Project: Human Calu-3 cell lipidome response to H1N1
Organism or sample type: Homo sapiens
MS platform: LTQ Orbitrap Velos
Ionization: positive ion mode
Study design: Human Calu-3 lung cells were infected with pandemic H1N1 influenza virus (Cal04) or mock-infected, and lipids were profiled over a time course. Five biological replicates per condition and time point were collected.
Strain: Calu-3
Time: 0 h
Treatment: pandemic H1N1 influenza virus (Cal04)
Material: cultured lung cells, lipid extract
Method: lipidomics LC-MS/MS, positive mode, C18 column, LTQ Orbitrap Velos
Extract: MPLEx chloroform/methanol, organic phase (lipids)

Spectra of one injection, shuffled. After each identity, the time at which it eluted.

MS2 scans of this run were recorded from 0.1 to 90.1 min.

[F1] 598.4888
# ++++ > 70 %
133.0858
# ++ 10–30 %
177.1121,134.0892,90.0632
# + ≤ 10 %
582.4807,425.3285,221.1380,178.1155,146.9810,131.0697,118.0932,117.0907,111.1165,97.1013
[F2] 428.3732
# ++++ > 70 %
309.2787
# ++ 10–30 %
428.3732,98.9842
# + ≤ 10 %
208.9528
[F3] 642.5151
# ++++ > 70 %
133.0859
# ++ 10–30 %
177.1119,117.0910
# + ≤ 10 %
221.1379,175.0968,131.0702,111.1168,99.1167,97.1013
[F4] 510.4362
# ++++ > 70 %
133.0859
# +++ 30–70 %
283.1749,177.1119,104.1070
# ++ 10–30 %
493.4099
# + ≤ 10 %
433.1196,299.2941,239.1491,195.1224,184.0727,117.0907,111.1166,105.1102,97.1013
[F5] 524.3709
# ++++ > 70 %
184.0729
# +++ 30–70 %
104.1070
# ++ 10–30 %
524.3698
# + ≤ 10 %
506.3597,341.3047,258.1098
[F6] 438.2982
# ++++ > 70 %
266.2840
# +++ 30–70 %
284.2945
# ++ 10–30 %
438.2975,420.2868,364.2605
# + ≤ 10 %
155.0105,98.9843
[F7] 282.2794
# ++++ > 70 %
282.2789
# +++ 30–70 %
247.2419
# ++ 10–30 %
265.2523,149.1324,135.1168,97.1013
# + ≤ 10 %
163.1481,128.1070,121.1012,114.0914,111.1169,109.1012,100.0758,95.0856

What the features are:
F1 (598.4888): Ion C31H68NO9+, likely [M+NH4]+ of C31H64O9; structure open. Likely class: Organooxygen compounds. RT = 1411 s.
Chance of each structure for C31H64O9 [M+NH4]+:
CCCCCCCCCCCCCCCOCCOCCOCCOCCOCCOCCOCCOCCO (46%)
CC(C)CCCC(C)CCCC(C)CCOCCOCCOCCOCCOCCOCCOCCOCCO (5%)
something else (49%)
Fragment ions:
97.1013 C7H13+
117.0907 C6H13O2+
F2 (428.3732): Ion formula C25H50NO4+; adduct and structure open. RT = 1308 s.
Fragment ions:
309.2787 C20H37O2+
428.3732 C25H50NO4+ precursor
F3 (642.5151): Ion C33H72NO10+, likely [M+NH4]+ of C33H68O10; structure open. RT = 1383 s.
Chance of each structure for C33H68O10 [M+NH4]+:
CCCCCCCCCCCCCCCOCCOCCOCCOCCOCCOCCOCCOCCOCCO (30%)
CCCCCCCCC(C)CCCCCOCCOCCOCCOCCOCCOCCOCCOCCOCCO (in silico) (3%)
something else (67%)
Fragment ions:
97.1013 C7H13+
111.1168 C8H15+
117.0910 C6H13O2+
133.0859 C6H13O3+
177.1119 C8H17O4+
F4 (510.4362): Ion formula C27H60NO7+; adduct and structure open. Likely class: Organooxygen compounds. RT = 1458 s.
Fragment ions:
97.1013 C7H13+
117.0907 C6H13O2+
195.1224 C8H19O5+
239.1491 C10H23O6+
283.1749 C12H27O7+
493.4099 C27H57O7+ loss of NH3
F5 (524.3709): Level 3: LPC 18:0 | C26H54NO7P | [M+H]+. The spectrum gives chain length, not branching or attachment site. RT = 1343 s.
Fragment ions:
104.1070 C5H14NO+
184.0729 C5H15NO4P+
506.3597 C26H53NO6P+ loss of H2O
524.3698 C26H55NO7P+ precursor
F6 (438.2982): Lipid LPE O-16:1 (C21H44NO6P, [M+H]+), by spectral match. The chain is known only by its carbons and double bonds. RT = 1260 s.
Fragment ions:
98.9843 H4O4P+
155.0105 C3H8O5P+
266.2840 C18H36N+
284.2945 C18H38NO+
364.2605 C18H39NO4P+ loss of C3H6O2
420.2868 C21H43NO5P+ loss of H2O
438.2975 C21H45NO6P+ precursor
F7 (282.2794): C18H35NO, seen as [M+H]+: FA 18:1 amide. The chain is known only by its carbons and double bonds. Class: fatty acid amide. RT = 1321 s.
Fragment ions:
95.0856 C7H11+
97.1013 C7H13+
100.0758 C5H10NO+
109.1012 C8H13+
111.1169 C8H15+
114.0914 C6H12NO+
121.1012 C9H13+
128.1070 C7H14NO+
135.1168 C10H15+
149.1324 C11H17+
247.2419 C18H31+ loss of H2O + NH3
265.2523 C18H33O+ loss of NH3
282.2789 C18H36NO+ precursor
